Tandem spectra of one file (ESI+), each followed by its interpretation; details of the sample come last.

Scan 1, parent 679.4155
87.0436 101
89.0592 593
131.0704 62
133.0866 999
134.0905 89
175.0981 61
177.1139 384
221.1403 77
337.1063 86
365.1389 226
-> The ion is C30H63O16+. Class: Organooxygen compounds. Observed at 3.5 min.
Peak assignments: 221.1403 C10H21O5+; 177.1139 C8H17O4+; 175.0981 C8H15O4+; 133.0866 C6H13O3+; 131.0704 C6H11O3+; 89.0592 C4H9O2+; 87.0436 C4H7O2+

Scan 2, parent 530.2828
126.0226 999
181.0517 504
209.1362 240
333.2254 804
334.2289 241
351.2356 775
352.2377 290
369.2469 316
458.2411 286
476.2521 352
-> Ion C26H44NO8S+, likely [M+H]+ of C26H43NO8S; structure open. Class: Steroids and steroid derivatives. Observed at 3.8 min.
Peak assignments: 458.2411 C26H36NO4S+; 181.0517 C6H13O4S+; 126.0226 C2H8NO3S+

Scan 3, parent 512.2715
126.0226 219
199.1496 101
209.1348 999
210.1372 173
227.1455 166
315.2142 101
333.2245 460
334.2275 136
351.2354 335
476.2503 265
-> Level 3: related to the [M+H-H2O]+ ion of Taurocholic acid, CC(CCC(=O)NCCS(=O)(=O)O)C1CCC2C3C(O)CC4CC(O)CCC4(C)C3CC(O)C12C, with +O -H2 (+13.9793 Da). Ion formula C26H42NO7S+. The link is tentative. Observed at 4.0 min.
Peak assignments: 476.2503 C26H38NO5S+; 126.0226 C2H8NO3S+

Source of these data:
Source: Homo sapiens
Mass spectrometer: maXis
Preparation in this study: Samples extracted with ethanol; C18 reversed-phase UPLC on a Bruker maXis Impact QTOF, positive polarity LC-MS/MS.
Clinical group: healthy late preterm infant
Method: C18 RP-UPLC maXis Impact positive mode
Material: feces
